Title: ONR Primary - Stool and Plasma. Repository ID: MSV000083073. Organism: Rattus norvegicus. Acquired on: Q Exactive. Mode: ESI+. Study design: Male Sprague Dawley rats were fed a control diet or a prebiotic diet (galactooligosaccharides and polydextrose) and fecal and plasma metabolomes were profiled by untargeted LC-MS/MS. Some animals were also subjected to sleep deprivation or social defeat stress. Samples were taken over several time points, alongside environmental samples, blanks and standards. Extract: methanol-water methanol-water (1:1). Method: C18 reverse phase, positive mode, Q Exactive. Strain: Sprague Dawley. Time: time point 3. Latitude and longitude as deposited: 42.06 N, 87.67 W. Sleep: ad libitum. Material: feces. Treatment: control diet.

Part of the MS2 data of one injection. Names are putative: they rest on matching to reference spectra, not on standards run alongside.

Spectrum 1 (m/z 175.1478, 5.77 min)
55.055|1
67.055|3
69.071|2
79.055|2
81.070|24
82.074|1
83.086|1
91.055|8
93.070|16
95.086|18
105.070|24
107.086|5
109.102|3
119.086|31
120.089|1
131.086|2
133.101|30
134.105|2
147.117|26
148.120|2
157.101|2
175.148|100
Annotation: Ion formula C13H19+; adduct and structure open.
Ranked candidates for C13H20O [M+H-H2O]+: 2,5,5-trimethyl-1,3,6,7-tetrahydronaphthalen-2-ol, CC1(O)CC=C2C(=CCCC2(C)C)C1, p=0.12; CC1=CC2=CC(O)CC(C)(C)C2CC1 (in silico), p=0.03; none of these, p=0.85
Fragment ions: 55.055 C4H7+; 67.055 C5H7+; 69.071 C5H9+; 79.055 C6H7+ loss of C7H12; 81.070 C6H9+ loss of C7H10; 83.086 C6H11+ loss of C7H8; 91.055 C7H7+ loss of C6H12; 93.070 C7H9+ loss of C6H10; 95.086 C7H11+ loss of C6H8; 105.070 C8H9+ loss of C5H10; 107.086 C8H11+ loss of C5H8; 109.102 C8H13+ loss of C5H6; 119.086 C9H11+ loss of C4H8; 131.086 C10H11+ loss of C3H8; 133.101 C10H13+ loss of C3H6; 147.117 C11H15+ loss of C2H4; 175.148 C13H19+ (precursor)

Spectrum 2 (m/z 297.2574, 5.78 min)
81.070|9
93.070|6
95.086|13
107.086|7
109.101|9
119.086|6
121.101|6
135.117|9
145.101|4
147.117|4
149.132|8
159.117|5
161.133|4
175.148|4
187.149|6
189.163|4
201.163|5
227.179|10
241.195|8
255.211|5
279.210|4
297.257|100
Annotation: Ion formula C22H33+; adduct and structure open.
Fragment ions: 81.070 C6H9+; 93.070 C7H9+; 95.086 C7H11+; 107.086 C8H11+; 109.101 C8H13+; 119.086 C9H11+; 121.101 C9H13+; 135.117 C10H15+; 145.101 C11H13+; 147.117 C11H15+; 149.132 C11H17+; 159.117 C12H15+; 161.133 C12H17+; 175.148 C13H19+; 187.149 C14H19+; 189.163 C14H21+; 201.163 C15H21+ loss of C7H12; 227.179 C17H23+ loss of C5H10; 241.195 C18H25+ loss of C4H8; 255.211 C19H27+ loss of C3H6; 297.257 C22H33+ (precursor)

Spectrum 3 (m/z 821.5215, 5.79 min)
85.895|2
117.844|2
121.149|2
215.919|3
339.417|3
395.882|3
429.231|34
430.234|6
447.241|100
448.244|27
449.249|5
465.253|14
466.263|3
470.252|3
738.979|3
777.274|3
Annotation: Unknown.

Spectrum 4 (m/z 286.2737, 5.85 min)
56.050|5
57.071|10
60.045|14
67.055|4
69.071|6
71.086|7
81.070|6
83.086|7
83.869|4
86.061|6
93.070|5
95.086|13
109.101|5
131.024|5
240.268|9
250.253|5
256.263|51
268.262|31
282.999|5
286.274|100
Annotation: Ion formula C17H36NO2+; adduct and structure open. Class: Organooxygen compounds.
Fragment ions: 56.050 C3H6N+; 57.071 C4H9+; 60.045 C2H6NO+; 67.055 C5H7+; 69.071 C5H9+; 71.086 C5H11+; 81.070 C6H9+; 83.086 C6H11+; 86.061 C4H8NO+; 93.070 C7H9+; 95.086 C7H11+; 109.101 C8H13+; 240.268 C16H34N+ loss of CH2O2; 250.253 C17H32N+ loss of 2 H2O; 256.263 C16H34NO+ loss of CH2O; 286.274 C17H36NO2+ (precursor)

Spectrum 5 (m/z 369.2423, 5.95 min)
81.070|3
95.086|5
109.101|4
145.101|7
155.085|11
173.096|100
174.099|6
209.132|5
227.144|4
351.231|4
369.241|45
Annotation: Ion formula probably C24H33O3+.
Fragment ions: 95.086 C7H11+; 145.101 C11H13+; 155.085 C12H11+; 173.096 C12H13O+; 209.132 C16H17+; 351.231 C24H31O2+ loss of H2O; 369.241 C24H33O3+ (precursor)

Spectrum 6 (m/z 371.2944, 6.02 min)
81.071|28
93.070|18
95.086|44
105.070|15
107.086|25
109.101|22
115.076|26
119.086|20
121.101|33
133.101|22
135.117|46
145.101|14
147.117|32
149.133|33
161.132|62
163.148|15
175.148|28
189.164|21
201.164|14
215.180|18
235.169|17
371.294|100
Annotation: Ion formula C25H39O2+; adduct and structure open. Class: Steroids and steroid derivatives.
Fragment ions: 81.071 C6H9+; 93.070 C7H9+; 95.086 C7H11+; 105.070 C8H9+; 107.086 C8H11+; 109.101 C8H13+; 115.076 C6H11O2+; 119.086 C9H11+; 121.101 C9H13+; 133.101 C10H13+; 135.117 C10H15+; 145.101 C11H13+; 147.117 C11H15+; 149.133 C11H17+; 161.132 C12H17+; 163.148 C12H19+; 175.148 C13H19+; 189.164 C14H21+; 201.164 C15H21+; 215.180 C16H23+; 235.169 C15H23O2+; 371.294 C25H39O2+ (precursor)

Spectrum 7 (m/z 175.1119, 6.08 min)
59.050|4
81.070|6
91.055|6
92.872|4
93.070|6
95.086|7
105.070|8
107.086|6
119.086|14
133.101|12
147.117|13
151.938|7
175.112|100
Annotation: Ion formula C12H15O+; adduct and structure open.
Fragment ions: 59.050 C3H7O+; 81.070 C6H9+ loss of C6H6O; 91.055 C7H7+ loss of C5H8O; 93.070 C7H9+ loss of C5H6O; 95.086 C7H11+ loss of C5H4O; 105.070 C8H9+ loss of C4H6O; 107.086 C8H11+ loss of C4H4O; 119.086 C9H11+ loss of C3H4O; 133.101 C10H13+ loss of C2H2O; 147.117 C11H15+ loss of CO; 175.112 C12H15O+ (precursor)

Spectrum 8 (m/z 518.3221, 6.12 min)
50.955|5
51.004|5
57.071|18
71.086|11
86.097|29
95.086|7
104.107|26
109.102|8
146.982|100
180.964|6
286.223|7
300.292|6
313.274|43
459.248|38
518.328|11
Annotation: C24H50NO7P, [M+Na]+: LPC 16:0 or an isomer (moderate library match). The spectrum gives chain length, not branching or attachment site.
Fragment ions: 57.071 C4H9+; 71.086 C5H11+; 86.097 C5H12N+; 95.086 C7H11+; 104.107 C5H14NO+; 109.102 C8H13+; 146.982 C2H5NaO4P+; 313.274 C19H37O3+; 459.248 C21H41NaO7P+ loss of C3H9N; 518.328 C24H50NNaO7P+ (precursor)

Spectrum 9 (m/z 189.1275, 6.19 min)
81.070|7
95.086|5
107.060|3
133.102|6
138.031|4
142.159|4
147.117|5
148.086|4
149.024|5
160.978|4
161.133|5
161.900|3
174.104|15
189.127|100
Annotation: Ion formula C13H17O+; adduct and structure open.
Fragment ions: 81.070 C6H9+; 95.086 C7H11+ loss of C6H6O; 133.102 C10H13+ loss of C3H4O; 147.117 C11H15+ loss of C2H2O; 161.133 C12H17+ loss of CO; 174.104 C12H14O+•; 189.127 C13H17O+ (precursor)

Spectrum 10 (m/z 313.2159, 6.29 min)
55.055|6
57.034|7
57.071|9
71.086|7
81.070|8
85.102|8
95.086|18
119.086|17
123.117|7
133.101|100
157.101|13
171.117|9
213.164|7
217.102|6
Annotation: Ion formula C21H29O2+; adduct and structure open.
Fragment ions: 55.055 C4H7+; 57.034 C3H5O+; 57.071 C4H9+; 71.086 C5H11+; 81.070 C6H9+; 85.102 C6H13+; 95.086 C7H11+; 119.086 C9H11+; 123.117 C9H15+; 133.101 C10H13+; 157.101 C12H13+; 171.117 C13H15+; 213.164 C16H21+

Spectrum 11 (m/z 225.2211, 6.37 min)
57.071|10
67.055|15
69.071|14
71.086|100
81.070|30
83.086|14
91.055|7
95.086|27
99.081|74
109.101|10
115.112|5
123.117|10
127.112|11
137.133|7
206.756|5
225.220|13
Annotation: Ion formula C15H29O+; adduct and structure open.
Fragment ions: 57.071 C4H9+; 67.055 C5H7+; 69.071 C5H9+; 71.086 C5H11+; 81.070 C6H9+; 83.086 C6H11+; 95.086 C7H11+; 99.081 C6H11O+; 109.101 C8H13+; 115.112 C7H15O+; 123.117 C9H15+; 127.112 C8H15O+ loss of C7H14; 137.133 C10H17+ loss of C5H12O; 225.220 C15H29O+ (precursor)

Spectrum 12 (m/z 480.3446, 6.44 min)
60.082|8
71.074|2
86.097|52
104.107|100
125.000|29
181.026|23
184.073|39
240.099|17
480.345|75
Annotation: Ion formula C24H51NO6P+; adduct and structure open.
Fragment ions: 60.082 C3H10N+; 86.097 C5H12N+; 104.107 C5H14NO+; 125.000 C2H6O4P+; 181.026 C5H10O5P+; 184.073 C5H15NO4P+; 240.099 C8H19NO5P+; 480.345 C24H51NO6P+ (precursor)

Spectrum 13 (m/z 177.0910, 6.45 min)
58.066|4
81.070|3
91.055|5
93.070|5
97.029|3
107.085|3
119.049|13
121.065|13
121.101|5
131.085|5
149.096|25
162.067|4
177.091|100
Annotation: Ion formula C11H13O2+; adduct and structure open.
Fragment ions: 81.070 C6H9+ loss of C5H4O2; 91.055 C7H7+ loss of C4H6O2; 93.070 C7H9+ loss of C4H4O2; 97.029 C5H5O2+ loss of C6H8; 107.085 C8H11+ loss of C3H2O2; 119.049 C8H7O+ loss of C3H6O; 121.065 C8H9O+ loss of C3H4O; 121.101 C9H13+ loss of C2O2; 131.085 C10H11+ loss of CH2O2; 149.096 C10H13O+ loss of CO; 162.067 C10H10O2+•; 177.091 C11H13O2+ (precursor)

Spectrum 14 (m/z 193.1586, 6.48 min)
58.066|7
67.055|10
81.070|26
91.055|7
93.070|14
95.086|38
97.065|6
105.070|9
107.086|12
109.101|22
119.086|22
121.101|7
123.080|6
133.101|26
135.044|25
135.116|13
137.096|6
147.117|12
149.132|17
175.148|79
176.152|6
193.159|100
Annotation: Ion formula C13H21O+; adduct and structure open.
Fragment ions: 67.055 C5H7+; 81.070 C6H9+; 91.055 C7H7+; 93.070 C7H9+; 95.086 C7H11+ loss of C6H10O; 97.065 C6H9O+ loss of C7H12; 105.070 C8H9+ loss of C5H12O; 107.086 C8H11+ loss of C5H10O; 109.101 C8H13+ loss of C5H8O; 119.086 C9H11+ loss of C4H10O; 121.101 C9H13+ loss of C4H8O; 123.080 C8H11O+ loss of C5H10; 133.101 C10H13+ loss of C3H8O; 135.116 C10H15+ loss of C3H6O; 137.096 C9H13O+ loss of C4H8; 147.117 C11H15+ loss of C2H6O; 149.132 C11H17+ loss of C2H4O; 175.148 C13H19+ loss of H2O; 193.159 C13H21O+ (precursor)

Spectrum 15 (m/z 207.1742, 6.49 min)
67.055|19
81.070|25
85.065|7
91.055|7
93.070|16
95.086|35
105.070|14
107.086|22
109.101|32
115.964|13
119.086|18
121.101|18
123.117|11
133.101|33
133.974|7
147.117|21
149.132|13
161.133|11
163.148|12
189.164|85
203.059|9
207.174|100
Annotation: Ion formula C14H23O+; adduct and structure open.
Fragment ions: 67.055 C5H7+; 81.070 C6H9+; 85.065 C5H9O+; 91.055 C7H7+; 93.070 C7H9+; 95.086 C7H11+; 105.070 C8H9+; 107.086 C8H11+; 109.101 C8H13+ loss of C6H10O; 119.086 C9H11+ loss of C5H12O; 121.101 C9H13+ loss of C5H10O; 123.117 C9H15+ loss of C5H8O; 133.101 C10H13+ loss of C4H10O; 147.117 C11H15+ loss of C3H8O; 149.132 C11H17+ loss of C3H6O; 161.133 C12H17+ loss of C2H6O; 163.148 C12H19+ loss of C2H4O; 189.164 C14H21+ loss of H2O; 207.174 C14H23O+ (precursor)

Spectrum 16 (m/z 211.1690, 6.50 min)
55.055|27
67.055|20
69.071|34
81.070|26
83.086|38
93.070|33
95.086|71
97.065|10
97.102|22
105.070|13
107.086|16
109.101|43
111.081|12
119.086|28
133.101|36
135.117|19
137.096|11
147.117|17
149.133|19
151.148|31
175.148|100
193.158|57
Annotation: Level 3: related to the [M+H-H2O]+ ion of 12-Hydroxy lauric acid, O=C(O)CCCCCCCCCCCO, with +C (+12.0000 Da). Ion formula C13H23O2+. The formula is firmer than the structure.
Fragment ions: 55.055 C4H7+; 67.055 C5H7+; 69.071 C5H9+; 81.070 C6H9+; 83.086 C6H11+; 93.070 C7H9+; 95.086 C7H11+; 97.065 C6H9O+; 97.102 C7H13+; 105.070 C8H9+; 107.086 C8H11+; 109.101 C8H13+; 111.081 C7H11O+; 133.101 C10H13+ loss of C3H10O2; 135.117 C10H15+ loss of C3H8O2; 137.096 C9H13O+ loss of C4H10O; 147.117 C11H15+ loss of C2H8O2; 149.133 C11H17+ loss of C2H6O2; 151.148 C11H19+ loss of C2H4O2; 175.148 C13H19+ loss of 2 H2O; 193.158 C13H21O+ loss of H2O

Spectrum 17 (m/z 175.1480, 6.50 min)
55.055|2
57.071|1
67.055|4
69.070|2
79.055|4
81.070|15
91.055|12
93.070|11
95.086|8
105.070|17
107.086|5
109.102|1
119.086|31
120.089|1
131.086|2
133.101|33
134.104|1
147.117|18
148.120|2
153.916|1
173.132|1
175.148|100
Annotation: Ion formula C13H19+; adduct and structure open. Co-elutes with 14, which gives this ion as a fragment: possibly formed in the source.
Fragment ions: 55.055 C4H7+; 67.055 C5H7+; 69.070 C5H9+; 79.055 C6H7+ loss of C7H12; 81.070 C6H9+ loss of C7H10; 91.055 C7H7+ loss of C6H12; 93.070 C7H9+ loss of C6H10; 95.086 C7H11+ loss of C6H8; 105.070 C8H9+ loss of C5H10; 107.086 C8H11+ loss of C5H8; 109.102 C8H13+ loss of C5H6; 119.086 C9H11+ loss of C4H8; 131.086 C10H11+ loss of C3H8; 133.101 C10H13+ loss of C3H6; 147.117 C11H15+ loss of C2H4; 175.148 C13H19+ (precursor)

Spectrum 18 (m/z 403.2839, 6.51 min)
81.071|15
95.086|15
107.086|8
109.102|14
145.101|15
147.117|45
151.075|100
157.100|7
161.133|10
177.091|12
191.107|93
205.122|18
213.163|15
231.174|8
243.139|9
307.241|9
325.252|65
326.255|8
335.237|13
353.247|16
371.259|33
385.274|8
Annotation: Ion formula C25H39O4+; adduct and structure open.
Fragment ions: 81.071 C6H9+; 95.086 C7H11+; 107.086 C8H11+; 109.102 C8H13+; 145.101 C11H13+; 147.117 C11H15+; 151.075 C9H11O2+; 161.133 C12H17+; 177.091 C11H13O2+; 191.107 C12H15O2+; 205.122 C13H17O2+; 213.163 C16H21+; 231.174 C16H23O+; 243.139 C16H19O2+; 307.241 C23H31+ loss of C2H8O4; 325.252 C23H33O+ loss of C2H6O3; 335.237 C24H31O+ loss of CH8O3; 353.247 C24H33O2+ loss of CH6O2; 371.259 C24H35O3+ loss of CH4O; 385.274 C25H37O3+ loss of H2O

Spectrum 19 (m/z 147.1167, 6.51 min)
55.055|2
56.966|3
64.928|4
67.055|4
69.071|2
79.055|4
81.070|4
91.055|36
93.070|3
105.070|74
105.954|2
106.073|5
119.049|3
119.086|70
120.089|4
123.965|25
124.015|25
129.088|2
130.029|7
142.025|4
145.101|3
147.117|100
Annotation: Ion formula C11H15+; adduct and structure open.
Fragment ions: 67.055 C5H7+ loss of C6H8; 79.055 C6H7+ loss of C5H8; 81.070 C6H9+ loss of C5H6; 91.055 C7H7+ loss of C4H8; 93.070 C7H9+ loss of C4H6; 105.070 C8H9+ loss of C3H6; 119.086 C9H11+ loss of C2H4; 147.117 C11H15+ (precursor)

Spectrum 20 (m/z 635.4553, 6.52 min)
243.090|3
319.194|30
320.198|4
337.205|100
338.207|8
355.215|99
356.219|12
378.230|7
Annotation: Unassigned.

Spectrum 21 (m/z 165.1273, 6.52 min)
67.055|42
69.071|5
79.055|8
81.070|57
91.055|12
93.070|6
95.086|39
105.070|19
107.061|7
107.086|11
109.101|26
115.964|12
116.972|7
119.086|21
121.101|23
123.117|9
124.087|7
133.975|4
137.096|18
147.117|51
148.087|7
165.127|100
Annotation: Ion formula C11H17O+; adduct and structure open.
Fragment ions: 67.055 C5H7+ loss of C6H10O; 69.071 C5H9+ loss of C6H8O; 79.055 C6H7+ loss of C5H10O; 81.070 C6H9+ loss of C5H8O; 91.055 C7H7+ loss of C4H10O; 93.070 C7H9+ loss of C4H8O; 95.086 C7H11+ loss of C4H6O; 105.070 C8H9+ loss of C3H8O; 107.086 C8H11+ loss of C3H6O; 109.101 C8H13+ loss of C3H4O; 119.086 C9H11+ loss of C2H6O; 121.101 C9H13+ loss of C2H4O; 123.117 C9H15+ loss of C2H2O; 137.096 C9H13O+ loss of C2H4; 147.117 C11H15+ loss of H2O; 165.127 C11H17O+ (precursor)

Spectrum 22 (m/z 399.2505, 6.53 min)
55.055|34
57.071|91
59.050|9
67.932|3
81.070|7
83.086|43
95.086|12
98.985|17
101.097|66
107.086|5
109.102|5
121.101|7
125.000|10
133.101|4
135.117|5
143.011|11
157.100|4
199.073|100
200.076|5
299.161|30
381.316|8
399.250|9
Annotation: C18H39O7P, seen as [M+H]+; assigned to Tri(butoxyethyl)phosphate, CCCCOCCOP(=O)(OCCOCCCC)OCCOCCCC. Class: Organic phosphoric acids and derivatives.
Ranked candidates for C18H39O7P [M+H]+: Tri(butoxyethyl)phosphate, CCCCOCCOP(=O)(OCCOCCCC)OCCOCCCC, p=0.96; none of these, p=0.04
Fragment ions: 55.055 C4H7+; 57.071 C4H9+ from *CCCC; 59.050 C3H7O+; 81.070 C6H9+; 83.086 C6H11+; 95.086 C7H11+; 98.985 H4O4P+; 101.097 C6H13O+ from *CCOCCCC; 107.086 C8H11+; 109.102 C8H13+; 121.101 C9H13+; 125.000 C2H6O4P+; 135.117 C10H15+; 143.011 C2H8O5P+; 199.073 C6H16O5P+; 299.161 C12H28O6P+ from *OP(=O)(OCCOCCCC)OCCOCCCC; 399.250 C18H40O7P+ (precursor)

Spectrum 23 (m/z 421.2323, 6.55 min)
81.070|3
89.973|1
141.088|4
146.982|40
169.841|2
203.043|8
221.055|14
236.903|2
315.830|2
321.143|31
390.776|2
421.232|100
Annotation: Likely formula C18H39O7P ([M+Na]+, ion C18H39NaO7P+).
Ranked candidates for C18H39O7P [M+Na]+: Tri(butoxyethyl)phosphate, CCCCOCCOP(=O)(OCCOCCCC)OCCOCCCC, p=0.17; none of these, p=0.83
Fragment ions: 81.070 C6H9+; 141.088 C6H14NaO2+; 146.982 C2H5NaO4P+; 221.055 C6H15NaO5P+; 321.143 C12H27NaO6P+; 421.232 C18H39NaO7P+ (precursor)

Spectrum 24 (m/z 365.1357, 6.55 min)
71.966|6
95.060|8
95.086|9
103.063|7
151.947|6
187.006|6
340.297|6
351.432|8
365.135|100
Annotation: No annotation.

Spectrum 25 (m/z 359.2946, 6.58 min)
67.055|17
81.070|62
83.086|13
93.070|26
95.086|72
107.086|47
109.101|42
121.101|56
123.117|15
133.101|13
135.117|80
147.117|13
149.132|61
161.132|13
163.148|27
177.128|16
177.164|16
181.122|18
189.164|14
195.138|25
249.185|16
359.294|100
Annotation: Lithocholic acid, C24H40O3, [M+H-H2O]+, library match (level 2). SMILES CC(CCC(=O)O)C1CCC2C3CCC4CC(O)CCC4(C)C3CCC12C.
Fragment ions: 67.055 C5H7+; 81.070 C6H9+; 83.086 C6H11+; 93.070 C7H9+; 95.086 C7H11+; 107.086 C8H11+; 109.101 C8H13+; 121.101 C9H13+; 123.117 C9H15+; 133.101 C10H13+; 135.117 C10H15+; 147.117 C11H15+; 149.132 C11H17+; 161.132 C12H17+; 163.148 C12H19+; 177.128 C12H17O+; 177.164 C13H21+; 181.122 C11H17O2+; 189.164 C14H21+; 195.138 C12H19O2+; 249.185 C16H25O2+; 359.294 C24H39O2+ (precursor)
